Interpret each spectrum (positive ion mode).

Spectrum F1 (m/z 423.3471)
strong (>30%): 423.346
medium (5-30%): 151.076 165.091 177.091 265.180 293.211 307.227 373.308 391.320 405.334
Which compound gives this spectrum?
Ion formula probably C26H47O4+. RT = 4.9 min.
Peak assignments: m/z 423.346 precursor | m/z 405.334 C26H45O3+ (loss of H2O) | m/z 391.320 C25H43O3+ (loss of CH4O) | m/z 307.227 C19H31O3+ | m/z 293.211 C18H29O3+ | m/z 265.180 C16H25O3+ | m/z 177.091 C11H13O2+ | m/z 165.091 C10H13O2+ | m/z 151.076 C9H11O2+

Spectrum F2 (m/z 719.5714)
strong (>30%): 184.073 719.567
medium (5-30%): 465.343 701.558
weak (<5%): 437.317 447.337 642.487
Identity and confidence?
Likely formula C39H79N2O7P ([M+H]+, ion C39H80N2O7P+). RT = 4.9 min.
Peak assignments: m/z 719.567 precursor | m/z 701.558 C39H78N2O6P+ (loss of H2O) | m/z 447.337 C23H48N2O4P+ | m/z 184.073 C5H15NO4P+

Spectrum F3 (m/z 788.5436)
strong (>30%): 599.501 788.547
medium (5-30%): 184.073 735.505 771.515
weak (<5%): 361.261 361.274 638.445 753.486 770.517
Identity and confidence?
[M+NH4]+ of PG 36:4, C42H75O10P (rule-based lipid annotation). RT = 5.1 min.
Peak assignments: m/z 788.547 precursor | m/z 771.515 C42H76O10P+ (loss of NH3) | m/z 599.501 C39H67O4+

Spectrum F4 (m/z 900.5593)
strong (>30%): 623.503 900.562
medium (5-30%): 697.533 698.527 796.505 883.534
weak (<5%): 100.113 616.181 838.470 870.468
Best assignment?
Lipid: PI 38:6 (C47H79O13P, [M+NH4]+). RT = 5.1 min.
Peak assignments: m/z 900.562 precursor | m/z 883.534 C47H80O13P+ (loss of NH3) | m/z 796.505 C46H70NO10+ | m/z 698.527 C43H73NO4P+ | m/z 697.533 C44H74O4P+

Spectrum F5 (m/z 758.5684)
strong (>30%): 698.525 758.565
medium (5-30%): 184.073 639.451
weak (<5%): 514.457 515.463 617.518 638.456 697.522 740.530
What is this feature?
Lipid PC 34:2 (C42H80NO8P, [M+H]+); chains and positions are not fixed. RT = 5.2 min.
Peak assignments: m/z 758.565 precursor | m/z 698.525 C40H75O7P+• | m/z 184.073 C5H15NO4P+

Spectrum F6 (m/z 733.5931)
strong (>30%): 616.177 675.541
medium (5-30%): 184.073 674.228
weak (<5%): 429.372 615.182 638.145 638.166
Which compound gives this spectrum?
Unassigned. RT = 5.3 min

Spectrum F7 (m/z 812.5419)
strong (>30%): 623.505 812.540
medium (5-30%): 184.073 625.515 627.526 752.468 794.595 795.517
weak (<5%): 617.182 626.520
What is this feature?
Lipid: PG 38:6 (C44H75O10P, [M+NH4]+). RT = 5.3 min.
Peak assignments: m/z 812.540 precursor | m/z 795.517 C44H76O10P+ (loss of NH3)

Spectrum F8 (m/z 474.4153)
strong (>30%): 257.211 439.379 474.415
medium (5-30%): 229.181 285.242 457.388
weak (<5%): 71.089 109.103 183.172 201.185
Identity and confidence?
Head-group and chain ions give diacylglycerol: DG 12:0_12:0, C27H52O5, [M+NH4]+. RT = 5.3 min.
Peak assignments: m/z 474.415 precursor | m/z 457.388 C27H53O5+ (loss of NH3) | m/z 439.379 C27H51O4+ (loss of H2O + NH3) | m/z 285.242 C17H33O3+ | m/z 257.211 C15H29O3+ | m/z 229.181 C13H25O3+

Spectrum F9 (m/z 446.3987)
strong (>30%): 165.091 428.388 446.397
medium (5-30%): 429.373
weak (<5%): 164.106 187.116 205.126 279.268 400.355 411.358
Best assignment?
Ion formula probably C29H52NO2+. Another ion of the same compound would help confirm this. RT = 5.4 min.
Peak assignments: m/z 446.397 precursor | m/z 429.373 C29H49O2+ (loss of NH3) | m/z 428.388 C29H50NO+ (loss of H2O) | m/z 165.091 C10H13O2+

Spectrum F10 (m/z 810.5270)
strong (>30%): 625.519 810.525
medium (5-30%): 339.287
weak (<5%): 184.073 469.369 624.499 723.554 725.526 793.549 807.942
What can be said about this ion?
Lipid: PS 38:5 (C44H76NO10P, [M+H]+). RT = 5.4 min

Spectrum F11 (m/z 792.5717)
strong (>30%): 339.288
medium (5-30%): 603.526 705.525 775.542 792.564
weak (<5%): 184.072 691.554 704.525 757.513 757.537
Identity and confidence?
Likely formula C42H79O10P ([M+NH4]+, ion C42H83NO10P+). Likely class: Glycerophospholipids. RT = 5.6 min.
Peak assignments: m/z 704.525 C38H75NO8P+ (loss of C4H8O2) | m/z 339.288 C21H39O3+

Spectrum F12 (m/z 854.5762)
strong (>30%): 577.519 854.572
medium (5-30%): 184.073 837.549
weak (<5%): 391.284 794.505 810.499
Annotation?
Level 3: PI 34:1 | C43H81O13P | [M+NH4]+. RT = 5.7 min.
Peak assignments: m/z 854.572 precursor | m/z 837.549 C43H82O13P+ (loss of NH3) | m/z 577.519 C37H69O4+

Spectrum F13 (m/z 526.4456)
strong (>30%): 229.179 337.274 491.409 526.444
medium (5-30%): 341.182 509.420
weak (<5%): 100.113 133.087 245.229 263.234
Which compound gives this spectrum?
Level 3: DG 10:0_18:2 | C31H56O5 | [M+NH4]+. RT = 5.7 min.
Peak assignments: m/z 526.444 precursor | m/z 509.420 C31H57O5+ (loss of NH3) | m/z 491.409 C31H55O4+ (loss of H2O + NH3) | m/z 337.274 C21H37O3+ | m/z 229.179 C13H25O3+

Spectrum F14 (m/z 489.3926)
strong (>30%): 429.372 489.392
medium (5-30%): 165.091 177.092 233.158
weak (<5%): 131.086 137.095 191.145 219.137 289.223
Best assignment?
Composition C31H53O4+; not identified further. RT = 5.8 min.
Peak assignments: m/z 489.392 precursor | m/z 429.372 C29H49O2+ (loss of C2H4O2) | m/z 219.137 C14H19O2+ | m/z 177.092 C11H13O2+ | m/z 165.091 C10H13O2+ | m/z 131.086 C10H11+

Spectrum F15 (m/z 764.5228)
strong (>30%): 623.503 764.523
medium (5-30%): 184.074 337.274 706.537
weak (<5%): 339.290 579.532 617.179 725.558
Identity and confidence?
Composition C43H75NO8P+; not identified further. Likely class: Glycerophospholipids. RT = 6.1 min.
Peak assignments: m/z 764.523 precursor | m/z 623.503 C41H67O4+ | m/z 337.274 C21H37O3+ | m/z 184.074 C5H15NO4P+

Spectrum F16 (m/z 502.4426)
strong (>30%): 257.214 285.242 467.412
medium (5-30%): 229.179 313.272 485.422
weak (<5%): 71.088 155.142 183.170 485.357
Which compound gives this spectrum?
Composition C29H60NO5+; not identified further. Likely class: Glycerolipids. RT = 6.1 min.
Peak assignments: m/z 485.422 C29H57O5+ (loss of NH3) | m/z 467.412 C29H55O4+ (loss of H2O + NH3) | m/z 285.242 C17H33O3+ | m/z 257.214 C18H27N+• | m/z 229.179 C13H25O3+

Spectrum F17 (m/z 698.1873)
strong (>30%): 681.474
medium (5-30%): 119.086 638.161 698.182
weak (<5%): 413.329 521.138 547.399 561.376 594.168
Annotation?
Unknown. RT = 6.1 min

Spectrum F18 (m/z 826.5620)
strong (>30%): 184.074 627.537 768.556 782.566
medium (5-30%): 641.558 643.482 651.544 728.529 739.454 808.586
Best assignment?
Likely formula C45H80NO10P ([M+H]+, ion C45H81NO10P+). Likely class: Glycerophospholipids. RT = 6.1 min.
Peak assignments: m/z 782.566 C44H81NO8P+ (loss of CO2) | m/z 768.556 C43H79NO8P+ (loss of C2H2O2) | m/z 739.454 C40H68O10P+ (loss of C5H13N) | m/z 627.537 C41H71O4+ | m/z 184.074 C5H15NO4P+

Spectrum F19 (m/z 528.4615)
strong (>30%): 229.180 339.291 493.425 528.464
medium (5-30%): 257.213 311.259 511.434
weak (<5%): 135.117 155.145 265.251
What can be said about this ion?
Head-group and chain ions give diacylglycerol: DG 10:0_18:1, C31H58O5, [M+NH4]+. RT = 6.2 min.
Peak assignments: m/z 528.464 precursor | m/z 511.434 C31H59O5+ (loss of NH3) | m/z 493.425 C31H57O4+ (loss of H2O + NH3) | m/z 339.291 C21H39O3+ | m/z 311.259 C19H35O3+ | m/z 257.213 C15H29O3+ | m/z 229.180 C13H25O3+

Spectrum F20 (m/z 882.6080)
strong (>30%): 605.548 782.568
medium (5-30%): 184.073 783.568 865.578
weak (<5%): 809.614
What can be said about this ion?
The ion is best explained as C45H89NO13P+. RT = 6.3 min.
Peak assignments: m/z 865.578 C45H86O13P+ (loss of NH3) | m/z 605.548 C39H73O4+ | m/z 184.073 C5H15NO4P+

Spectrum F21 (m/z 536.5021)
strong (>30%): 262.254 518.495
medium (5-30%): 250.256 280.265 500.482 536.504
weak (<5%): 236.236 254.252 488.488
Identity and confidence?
Likely formula C34H65NO3 ([M+H]+, ion C34H66NO3+). Likely class: Sphingolipids. RT = 6.3 min.
Peak assignments: m/z 536.504 precursor | m/z 518.495 C34H64NO2+ (loss of H2O) | m/z 500.482 C34H62NO+ (loss of 2 H2O) | m/z 280.265 C18H34NO+ | m/z 262.254 C18H32N+

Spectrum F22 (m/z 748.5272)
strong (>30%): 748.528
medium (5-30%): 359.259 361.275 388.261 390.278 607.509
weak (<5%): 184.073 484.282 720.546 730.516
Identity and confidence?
Composition C43H75NO7P+; not identified further. Likely class: Glycerophospholipids. RT = 6.4 min.
Peak assignments: m/z 748.528 precursor | m/z 730.516 C43H73NO6P+ (loss of H2O) | m/z 607.509 C41H67O3+ | m/z 484.282 C25H43NO6P+ | m/z 388.261 C20H39NO4P+ | m/z 361.275 C23H37O3+ | m/z 359.259 C23H35O3+ | m/z 184.073 C5H15NO4P+

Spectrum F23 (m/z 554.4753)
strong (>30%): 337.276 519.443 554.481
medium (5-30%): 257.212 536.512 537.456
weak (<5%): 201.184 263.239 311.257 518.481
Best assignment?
Fragments are those of a diacylglycerol. Mass fits DG 12:0_18:2, C33H60O5, as [M+NH4]+. RT = 6.4 min.
Peak assignments: m/z 554.481 precursor | m/z 519.443 C33H59O4+ (loss of H2O + NH3) | m/z 337.276 C21H37O3+ | m/z 311.257 C19H35O3+ | m/z 257.212 C15H29O3+

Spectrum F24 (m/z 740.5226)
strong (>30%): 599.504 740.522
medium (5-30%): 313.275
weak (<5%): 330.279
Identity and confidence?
Composition C41H75NO8P+; not identified further. Likely class: Glycerophospholipids. RT = 6.4 min.
Peak assignments: m/z 740.522 precursor | m/z 599.504 C39H67O4+ | m/z 313.275 C19H37O3+

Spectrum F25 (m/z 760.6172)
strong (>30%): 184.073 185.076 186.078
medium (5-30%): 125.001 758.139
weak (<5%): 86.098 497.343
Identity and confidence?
Level 3: PC O-35:1 | C43H86NO7P | [M+H]+. RT = 6.4 min.
Peak assignments: m/z 184.073 C5H15NO4P+ | m/z 125.001 C2H6O4P+

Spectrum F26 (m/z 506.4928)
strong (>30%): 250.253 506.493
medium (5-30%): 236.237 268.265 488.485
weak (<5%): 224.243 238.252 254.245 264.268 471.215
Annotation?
Composition C33H64NO2+; not identified further. Likely class: Sphingolipids. RT = 6.5 min.
Peak assignments: m/z 506.493 precursor | m/z 488.485 C33H62NO+ (loss of H2O) | m/z 268.265 C17H34NO+ | m/z 264.268 C18H34N+ | m/z 250.253 C17H32N+ | m/z 238.252 C16H32N+ | m/z 236.237 C16H30N+

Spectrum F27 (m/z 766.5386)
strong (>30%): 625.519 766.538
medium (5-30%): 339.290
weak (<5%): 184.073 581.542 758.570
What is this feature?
Level 3: PE 38:5 | C43H76NO8P | [M+H]+. Only the total of carbons and double bonds is known. RT = 6.5 min.
Peak assignments: m/z 766.538 precursor | m/z 625.519 C41H69O4+ | m/z 339.290 C21H39O3+

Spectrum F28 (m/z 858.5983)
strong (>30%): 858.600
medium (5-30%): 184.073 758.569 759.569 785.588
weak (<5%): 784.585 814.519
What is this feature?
Lipid: PC 42:8 (C50H84NO8P, [M+H]+). RT = 6.5 min.
Peak assignments: m/z 858.600 precursor | m/z 785.588 C48H82O6P+ (loss of C2H3NO2) | m/z 759.569 C46H80O6P+ (loss of C4H5NO2) | m/z 184.073 C5H15NO4P+

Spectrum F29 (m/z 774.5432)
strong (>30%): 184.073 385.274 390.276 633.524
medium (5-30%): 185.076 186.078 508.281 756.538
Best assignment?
Composition C45H77NO7P+; not identified further. Likely class: Glycerophospholipids. RT = 6.8 min.
Peak assignments: m/z 756.538 C45H75NO6P+ (loss of H2O) | m/z 633.524 C43H69O3+ | m/z 508.281 C27H43NO6P+ | m/z 390.276 C20H41NO4P+ | m/z 385.274 C25H37O3+ | m/z 184.073 C5H15NO4P+

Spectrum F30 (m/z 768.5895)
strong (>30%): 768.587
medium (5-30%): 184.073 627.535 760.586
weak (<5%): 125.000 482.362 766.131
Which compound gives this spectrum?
Lipid: PC O-36:4 (C44H82NO7P, [M+H]+). RT = 6.8 min.
Peak assignments: m/z 768.587 precursor | m/z 627.535 C41H71O4+ | m/z 184.073 C5H15NO4P+ | m/z 125.000 C2H6O4P+

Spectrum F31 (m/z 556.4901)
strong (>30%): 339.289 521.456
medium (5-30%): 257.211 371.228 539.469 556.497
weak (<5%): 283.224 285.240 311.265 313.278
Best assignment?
Likely formula C33H62O5 ([M+NH4]+, ion C33H66NO5+). Likely class: Glycerolipids. RT = 6.9 min.
Peak assignments: m/z 556.497 precursor | m/z 539.469 C33H63O5+ (loss of NH3) | m/z 521.456 C33H61O4+ (loss of H2O + NH3) | m/z 339.289 C21H39O3+ | m/z 257.211 C15H29O3+

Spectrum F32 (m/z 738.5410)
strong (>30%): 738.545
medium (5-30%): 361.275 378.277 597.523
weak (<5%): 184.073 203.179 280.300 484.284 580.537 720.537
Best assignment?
Composition C42H77NO7P+; not identified further. Likely class: Glycerophospholipids. RT = 6.9 min.
Peak assignments: m/z 738.545 precursor | m/z 720.537 C42H75NO6P+ (loss of H2O) | m/z 597.523 C40H69O3+ | m/z 484.284 C25H43NO6P+ | m/z 378.277 C19H41NO4P+ | m/z 361.275 C23H37O3+ | m/z 280.300 C19H38N+ | m/z 203.179 C15H23+ | m/z 184.073 C5H15NO4P+

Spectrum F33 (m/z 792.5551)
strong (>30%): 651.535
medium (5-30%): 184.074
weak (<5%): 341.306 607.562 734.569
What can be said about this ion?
Composition C45H79NO8P+; not identified further. Likely class: Glycerophospholipids. RT = 6.9 min.
Peak assignments: m/z 651.535 C43H71O4+ | m/z 184.074 C5H15NO4P+

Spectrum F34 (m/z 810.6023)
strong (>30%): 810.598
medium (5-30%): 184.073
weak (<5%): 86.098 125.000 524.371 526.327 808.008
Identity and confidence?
Lipid: PC 38:4 (C46H84NO8P, [M+H]+). RT = 7.0 min.
Peak assignments: m/z 810.598 precursor | m/z 524.371 C26H55NO7P+ | m/z 184.073 C5H15NO4P+ | m/z 125.000 C2H6O4P+

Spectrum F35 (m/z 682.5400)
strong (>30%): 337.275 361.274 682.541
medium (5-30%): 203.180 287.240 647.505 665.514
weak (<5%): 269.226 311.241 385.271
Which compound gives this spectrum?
Level 3: DG 40:8 | C43H68O5 | [M+NH4]+. RT = 7.1 min.
Peak assignments: m/z 682.541 precursor | m/z 665.514 C43H69O5+ (loss of NH3) | m/z 647.505 C43H67O4+ (loss of H2O + NH3) | m/z 361.274 C23H37O3+ | m/z 337.275 C21H37O3+ | m/z 269.226 C20H29+ | m/z 203.180 C15H23+

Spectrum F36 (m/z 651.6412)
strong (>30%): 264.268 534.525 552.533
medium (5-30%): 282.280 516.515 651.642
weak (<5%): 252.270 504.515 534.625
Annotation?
Lipid Cer 41:2;O2 (C41H79NO3, [M+NH4]+); chains and positions are not fixed. RT = 7.2 min.
Peak assignments: m/z 651.642 precursor | m/z 552.533 C35H70NO3+ (loss of C6H13N) | m/z 534.525 C35H68NO2+ | m/z 282.280 C18H36NO+ | m/z 264.268 C18H34N+ | m/z 252.270 C17H34N+

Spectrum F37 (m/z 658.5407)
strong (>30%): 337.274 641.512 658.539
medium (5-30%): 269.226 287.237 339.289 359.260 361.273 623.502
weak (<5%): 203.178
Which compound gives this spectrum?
Fragments are those of a diacylglycerol. Mass fits DG 38:6, C41H68O5, as [M+NH4]+. RT = 7.2 min.
Peak assignments: m/z 658.539 precursor | m/z 641.512 C41H69O5+ (loss of NH3) | m/z 623.502 C41H67O4+ (loss of H2O + NH3) | m/z 361.273 C23H37O3+ | m/z 339.289 C21H39O3+ | m/z 337.274 C21H37O3+ | m/z 287.237 C20H31O+ | m/z 269.226 C20H29+ | m/z 203.178 C15H23+

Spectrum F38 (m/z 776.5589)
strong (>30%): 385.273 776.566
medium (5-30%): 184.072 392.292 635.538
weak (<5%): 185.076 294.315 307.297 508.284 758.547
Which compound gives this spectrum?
Level 4: C45H79NO7P+. RT = 7.2 min.
Peak assignments: m/z 776.566 precursor | m/z 508.284 C27H43NO6P+ | m/z 392.292 C20H43NO4P+ | m/z 184.072 C9H12O4+•

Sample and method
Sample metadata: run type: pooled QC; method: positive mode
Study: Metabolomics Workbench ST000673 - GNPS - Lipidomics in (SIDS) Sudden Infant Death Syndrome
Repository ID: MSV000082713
